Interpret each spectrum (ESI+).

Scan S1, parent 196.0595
STRONG, > 50 %: m/z 178.0487 [C9H8NO3+], 196.0595 [C9H10NO4+ (precursor)]
MEDIUM, 15–50 %: m/z 136.0380 [C7H6NO2+]
WEAK, ≤ 15 %: m/z 108.0430, 137.0408, 152.0692, 179.0518
Identity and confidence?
The ion is C9H10NO4+. (p = 1.00). Retention 117 s.

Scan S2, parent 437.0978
STRONG, > 50 %: m/z 383.0674, 401.0779 [C22H13N2O6+]
MEDIUM, 15–50 %: m/z 327.0754 [C20H11N2O3+], 402.0826, 419.0874 [C22H15N2O7+], 437.0974 [C22H17N2O8+ (precursor)]
WEAK, ≤ 15 %: m/z 271.0861, 279.0398, 282.0770, 283.0846 [C19H11N2O+], 299.0809 [C19H11N2O2+], 300.0804, 311.0792, 328.0824, 339.0754 [C21H11N2O3+], 355.0708 [C21H11N2O4+], 356.0713, 384.0698, 385.0711, 401.0270, 415.0710, 420.0944
Best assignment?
C22H17N2O8+; most likely C22H16N2O8 as [M+H]+. No structure assigned. (p = 0.95). Retention 119 s.

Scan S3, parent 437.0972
STRONG, > 50 %: m/z 401.0770 [C22H13N2O6+], 437.0973 [C22H17N2O8+ (precursor)]
MEDIUM, 15–50 %: m/z 327.0757 [C20H11N2O3+], 355.0717 [C21H11N2O4+], 383.0660, 402.0786, 419.0865 [C22H15N2O7+]
WEAK, ≤ 15 %: m/z 253.0739, 271.0859, 283.0863, 299.0808 [C19H11N2O2+], 300.0819, 301.0593, 311.0786, 326.0702, 328.0778, 339.0717, 356.0744, 384.0705, 403.0819, 415.0706, 420.0883
Which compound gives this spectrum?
C22H17N2O8+; most likely C22H16N2O8 as [M+H]+. No structure assigned. (p = 0.95). Retention 120 s.

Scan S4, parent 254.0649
STRONG, > 50 %: m/z 218.0444 [C11H8NO4+], 236.0554 [C11H10NO5+]
MEDIUM, 15–50 %: m/z 136.0384 [C7H6NO2+], 154.0487 [C7H8NO3+]
WEAK, ≤ 15 %: m/z 101.0213, 103.0328, 134.0213, 137.0421, 148.0394, 152.0342 [C7H6NO3+], 155.0511, 162.0543 [C9H8NO2+], 164.0676, 176.0325, 190.0483 [C10H8NO3+], 192.0633, 219.0467, 220.0502, 237.0557, 254.0673 [C11H12NO6+ (precursor)]
What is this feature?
The ion is C11H12NO6+. Likely class: Benzene and substituted derivatives. (p = 1.00). Retention 129 s.

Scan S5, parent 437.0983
STRONG, > 50 %: m/z 383.0660, 401.0781 [C22H13N2O6+]
MEDIUM, 15–50 %: m/z 327.0769 [C20H11N2O3+], 355.0711 [C21H11N2O4+], 402.0787, 419.0881 [C22H15N2O7+], 437.0989 [C22H17N2O8+ (precursor)]
WEAK, ≤ 15 %: m/z 271.0889, 279.0428, 283.0876, 299.0811 [C19H11N2O2+], 300.0836, 311.0838, 326.0701, 328.0802, 338.0665, 339.0779 [C21H11N2O3+], 340.0793, 356.0743, 384.0685, 403.0796, 415.0741
Best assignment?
C22H17N2O8+; most likely C22H16N2O8 as [M+H]+. No structure assigned. (p = 0.95). Retention 120 s.

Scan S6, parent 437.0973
STRONG, > 50 %: m/z 401.0759 [C22H13N2O6+], 437.0992 [C22H17N2O8+ (precursor)]
MEDIUM, 15–50 %: m/z 327.0783, 383.0655, 419.0825
WEAK, ≤ 15 %: m/z 227.0709 [C14H11O3+], 235.0492, 270.0733, 271.0880, 282.0782, 291.0338, 295.0862 [C20H11N2O+], 299.0823 [C19H11N2O2+], 309.0441, 311.0750, 326.0746, 355.0733, 356.0794, 384.0700, 402.0801, 403.0713, 420.0911
Annotation?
C22H17N2O8+; most likely C22H16N2O8 as [M+H]+. No structure assigned. (p = 0.91). Retention 115 s.

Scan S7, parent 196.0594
STRONG, > 50 %: m/z 136.0387 [C7H6NO2+], 178.0493 [C9H8NO3+], 196.0582 [C9H10NO4+ (precursor)]
WEAK, ≤ 15 %: m/z 89.0599, 102.0263, 108.0453, 110.0575, 129.1015, 137.0386, 152.0709 [C8H10NO2+], 154.0449, 164.0137, 164.1060, 179.0511, 182.0257, 186.1173
Which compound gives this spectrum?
Putatively N-Acetyl Mesalazine (C9H9NO4, [M+H]+): CC(=O)Nc1ccc(O)c(C(=O)O)c1. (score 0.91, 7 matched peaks). Retention 115 s.

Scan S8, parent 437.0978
STRONG, > 50 %: m/z 383.0663, 401.0759 [C22H13N2O6+], 437.0976 [C22H17N2O8+ (precursor)]
MEDIUM, 15–50 %: m/z 327.0766 [C20H11N2O3+], 402.0792, 419.0846 [C22H15N2O7+]
WEAK, ≤ 15 %: m/z 240.0248, 271.0869, 298.0702, 299.0797 [C19H11N2O2+], 311.0797, 328.0785, 339.0743 [C21H11N2O3+], 340.0788, 355.0718 [C21H11N2O4+], 356.0726, 384.0694, 403.0827, 415.0753, 420.0888
Identity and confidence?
C22H17N2O8+; most likely C22H16N2O8 as [M+H]+. No structure assigned. (p = 0.95). Retention 121 s.

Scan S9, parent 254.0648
STRONG, > 50 %: m/z 218.0441 [C11H8NO4+], 236.0539 [C11H10NO5+]
MEDIUM, 15–50 %: m/z 154.0492 [C7H8NO3+]
WEAK, ≤ 15 %: m/z 101.0216, 134.0206, 134.0587, 136.0383 [C7H6NO2+], 137.0406, 152.0323, 155.0515, 162.0515, 190.0489 [C10H8NO3+], 192.0634, 208.0557, 219.0460, 237.0592, 254.0654 [C11H12NO6+ (precursor)]
Best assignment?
The ion is C11H12NO6+. Likely class: Benzene and substituted derivatives. (p = 1.00). Retention 131 s.

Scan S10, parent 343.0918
STRONG, > 50 %: m/z 307.0707 [C17H11N2O4+], 325.0814 [C17H13N2O5+], 343.0917 [C17H15N2O6+ (precursor)]
MEDIUM, 15–50 %: m/z 279.0759 [C16H11N2O3+]
WEAK, ≤ 15 %: m/z 192.0673, 196.0392, 206.0819, 207.0905, 223.0856 [C14H11N2O+], 224.0340, 235.0867, 251.0825, 263.0803 [C16H11N2O2+], 264.0828, 280.0793, 297.0851, 308.0742, 326.0846
Which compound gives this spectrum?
C17H15N2O6+; most likely C17H14N2O6 as [M+H]+. No structure assigned. (p = 0.86). Retention 132 s.

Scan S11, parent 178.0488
STRONG, > 50 %: m/z 178.0484 [C9H8NO3+ (precursor)]
MEDIUM, 15–50 %: m/z 108.0433 [C6H6NO+], 136.0380 [C7H6NO2+]
WEAK, ≤ 15 %: m/z 80.0475, 81.0316, 109.0274, 122.0579, 127.0353, 137.0218, 137.0406, 150.0537 [C8H8NO2+]
What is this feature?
C9H9NO4, seen as [M+H-H2O]+; assigned to N-Acetyl Mesalazine, CC(=O)Nc1ccc(O)c(C(=O)O)c1. Likely class: Benzene and substituted derivatives. (p = 0.92). Retention 118 s.
Ranked candidates for C9H9NO4 [M+H-H2O]+: N-Acetyl Mesalazine, CC(=O)Nc1ccc(O)c(C(=O)O)c1 (0.92); other (0.08)

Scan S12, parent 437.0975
STRONG, > 50 %: m/z 401.0758 [C22H13N2O6+]
MEDIUM, 15–50 %: m/z 327.0743 [C20H11N2O3+], 355.0716 [C21H11N2O4+], 383.0652, 419.0839 [C22H15N2O7+], 437.0961 [C22H17N2O8+ (precursor)]
WEAK, ≤ 15 %: m/z 178.0470, 240.0267, 271.0866 [C18H11N2O+], 298.0757, 299.0811 [C19H11N2O2+], 300.0872, 311.0799 [C20H11N2O2+], 328.0770, 339.0737, 340.0793, 356.0716, 384.0654, 402.0814, 403.0809, 415.0700, 420.0958
Identity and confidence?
C22H17N2O8+; most likely C22H16N2O8 as [M+H]+. No structure assigned. (p = 0.94). Retention 117 s.

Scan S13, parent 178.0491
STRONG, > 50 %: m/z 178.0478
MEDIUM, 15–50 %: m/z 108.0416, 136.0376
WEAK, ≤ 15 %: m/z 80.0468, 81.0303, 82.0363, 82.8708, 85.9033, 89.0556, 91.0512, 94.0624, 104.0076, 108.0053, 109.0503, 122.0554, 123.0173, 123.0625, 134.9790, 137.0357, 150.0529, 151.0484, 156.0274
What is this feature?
No confident match or formula. Retention 116 s.

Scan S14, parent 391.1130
STRONG, > 50 %: m/z 196.0594 [C9H10NO4+]
MEDIUM, 15–50 %: m/z 178.0491 [C9H8NO3+]
WEAK, ≤ 15 %: m/z 136.0381 [C7H6NO2+], 179.0520, 197.0624
Best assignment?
The ion is C18H19N2O8+. Likely class: Benzene and substituted derivatives. (p = 1.00). Retention 118 s.

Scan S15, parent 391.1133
STRONG, > 50 %: m/z 196.0600 [C9H10NO4+]
MEDIUM, 15–50 %: m/z 178.0494 [C9H8NO3+]
WEAK, ≤ 15 %: m/z 136.0384 [C7H6NO2+], 179.0528, 197.0637
Which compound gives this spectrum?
The ion is C18H19N2O8+. (p = 1.00). Retention 119 s.

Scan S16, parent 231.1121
STRONG, > 50 %: m/z 158.0955 [C11H12N+], 231.1113 [C13H15N2O2+ (precursor)]
MEDIUM, 15–50 %: m/z 168.0807 [C12H10N+], 188.0696 [C11H10NO2+], 214.0858 [C13H12NO2+]
WEAK, ≤ 15 %: m/z 130.0638, 143.0722 [C10H9N+•], 144.0791, 146.0587 [C9H8NO+], 154.0640 [C11H8N+], 156.0791, 157.0874, 159.0994, 167.0713, 169.0837, 185.1069, 189.0736, 196.0724, 215.0898
Best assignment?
[M+H]+, C13H14N2O2, CC1NC(C(=O)O)Cc2c1[nH]c1ccccc21, Tetrahydroharman-3-carboxylic acid [level 2]. Class: Harmala alkaloids. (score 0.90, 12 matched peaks). Retention 129 s.

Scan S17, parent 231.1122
STRONG, > 50 %: m/z 158.0958 [C11H12N+], 231.1114 [C13H15N2O2+ (precursor)]
MEDIUM, 15–50 %: m/z 130.0651 [C9H8N+ indolylmethyl (quinolinium)], 143.0719 [C10H9N+•], 168.0800 [C12H10N+], 188.0705 [C11H10NO2+], 214.0861 [C13H12NO2+]
WEAK, ≤ 15 %: m/z 118.0645 [C8H8N+], 144.0601, 144.0800 [C10H10N+], 146.0584, 154.0637, 156.0772, 157.0869, 159.0990, 167.0716, 169.0868, 172.0726, 185.1056, 189.0727, 196.0760 [C13H10NO+], 215.0879
Which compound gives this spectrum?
C13H14N2O2, seen as [M+H]+. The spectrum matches Tetrahydroharman-3-carboxylic acid, CC1NC(C(=O)O)Cc2c1[nH]c1ccccc21 (MSI level 2). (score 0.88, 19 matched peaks). Retention 128 s.

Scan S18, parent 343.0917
STRONG, > 50 %: m/z 307.0703 [C17H11N2O4+], 325.0808 [C17H13N2O5+], 343.0917 [C17H15N2O6+ (precursor)]
MEDIUM, 15–50 %: m/z 263.0808 [C16H11N2O2+], 279.0759 [C16H11N2O3+], 326.0843
WEAK, ≤ 15 %: m/z 192.0674, 196.0379, 206.0832, 207.0914, 223.0858, 224.0327, 235.0858, 251.0807 [C15H11N2O2+], 264.0842, 280.0779, 297.0858, 308.0740
Best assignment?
C17H15N2O6+; most likely C17H14N2O6 as [M+H]+. No structure assigned. (p = 0.86). Retention 131 s.

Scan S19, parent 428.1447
STRONG, > 50 %: m/z 428.1454 [C19H19FN7O4+ (precursor)]
MEDIUM, 15–50 %: m/z 293.0555, 333.0876 [C17H10FN6O+], 350.1138, 351.0989 [C17H12FN6O2+], 392.1254 [C19H15FN7O2+], 410.1349 [C19H17FN7O3+]
WEAK, ≤ 15 %: m/z 233.1074, 241.0860, 249.1005, 252.0280, 270.0844, 289.0974, 290.1001, 294.0555, 305.0591, 305.0936, 322.1161, 334.0910, 352.1013, 393.1273, 411.1369
What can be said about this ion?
Best formula C19H18FN7O4 as [M+H]+; not identified further. Retention 130 s.

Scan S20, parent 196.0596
STRONG, > 50 %: m/z 178.0486 [C9H8NO3+], 196.0593 [C9H10NO4+ (precursor)]
MEDIUM, 15–50 %: m/z 136.0378
WEAK, ≤ 15 %: m/z 108.0431, 137.0413, 152.0689, 179.0519
Best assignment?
[M+H]+ of N-Acetyl Mesalazine (C9H9NO4); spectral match. CC(=O)Nc1ccc(O)c(C(=O)O)c1. Belongs to Benzenoids / Benzene and substituted derivatives. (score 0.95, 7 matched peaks). Retention 116 s.

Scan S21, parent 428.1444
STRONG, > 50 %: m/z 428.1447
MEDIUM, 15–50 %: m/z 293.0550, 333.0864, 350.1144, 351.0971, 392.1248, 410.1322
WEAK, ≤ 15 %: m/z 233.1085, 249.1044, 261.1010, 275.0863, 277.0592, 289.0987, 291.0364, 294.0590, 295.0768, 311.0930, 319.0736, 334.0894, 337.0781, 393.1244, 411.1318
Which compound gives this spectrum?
Not annotated. Retention 131 s.

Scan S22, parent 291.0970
STRONG, > 50 %: m/z 273.0860 [C14H13N2O4+], 291.0967 [C14H15N2O5+ (precursor)]
MEDIUM, 15–50 %: m/z 201.1020 [C12H13N2O+], 229.0966 [C13H13N2O2+]
WEAK, ≤ 15 %: m/z 132.0416, 144.0795 [C10H10N+], 158.0612, 171.0555, 172.0722, 173.0717 [C10H9N2O+], 173.1054, 174.0866, 187.0842, 199.0514, 199.0814, 201.0664, 202.1035, 227.0808 [C13H11N2O2+], 230.0968, 247.1033, 255.0734, 274.0898
Annotation?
C14H15N2O5+; most likely C14H14N2O5 as [M+H]+. No structure assigned. (p = 0.84). Retention 127 s.

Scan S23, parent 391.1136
STRONG, > 50 %: m/z 196.0598 [C9H10NO4+]
MEDIUM, 15–50 %: m/z 136.0387 [C7H6NO2+], 178.0493 [C9H8NO3+]
WEAK, ≤ 15 %: m/z 179.0529, 197.0632
Annotation?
The ion is C18H19N2O8+. (p = 1.00). Retention 119 s.

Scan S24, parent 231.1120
STRONG, > 50 %: m/z 158.0952 [C11H12N+]
MEDIUM, 15–50 %: m/z 130.0642 [C9H8N+], 159.0961, 214.0853 [C13H12NO2+], 231.1127 [C13H15N2O2+ (precursor)]
WEAK, ≤ 15 %: m/z 118.0665, 143.0720 [C10H9N+•], 144.0818, 146.0573, 154.0654 [C11H8N+], 156.0791, 157.0886, 167.0739, 168.0788, 169.0827, 170.0978, 185.1068 [C12H13N2+], 188.0694 [C11H10NO2+], 205.1373
Which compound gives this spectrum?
[M+H]+ of C13H14N2O2. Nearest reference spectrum Tetrahydroharman-3-carboxylic acid, CC1NC(C(=O)O)Cc2c1[nH]c1ccccc21; the fit is partial, so an isomer is as likely. (Alkaloids and derivatives > Harmala alkaloids). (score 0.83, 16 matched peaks). Retention 127 s.

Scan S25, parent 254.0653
STRONG, > 50 %: m/z 218.0432 [C11H8NO4+], 236.0542 [C11H10NO5+]
MEDIUM, 15–50 %: m/z 136.0377, 154.0491 [C7H8NO3+], 254.0647 [C11H12NO6+ (precursor)]
WEAK, ≤ 15 %: m/z 101.0214, 132.0435, 134.0221, 134.0579, 148.0375, 152.0321, 162.0538 [C9H8NO2+], 172.0411, 176.0324, 190.0480, 192.0663 [C10H10NO3+], 219.0483, 237.0562
Best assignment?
C11H12NO6+; most likely C11H11NO6 as [M+H]+. No structure assigned. (p = 0.99). Retention 130 s.
Ranked candidates for C11H11NO6 [M+H]+: 5-(3-carboxypropanoylamino)-2-hydroxybenzoic acid, O=C(O)CCC(=O)Nc1ccc(O)c(C(=O)O)c1 (0.49); 4-(3-carboxypropanoylamino)-2-hydroxybenzoic acid, O=C(O)CCC(=O)Nc1ccc(C(=O)O)c(O)c1 (0.12); other (0.39)

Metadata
Species: Homo sapiens
Acquired on: maXis
Study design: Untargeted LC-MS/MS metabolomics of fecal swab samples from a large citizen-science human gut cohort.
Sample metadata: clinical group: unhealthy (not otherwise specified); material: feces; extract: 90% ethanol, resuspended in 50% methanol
Study: AmericanGut3K dataset
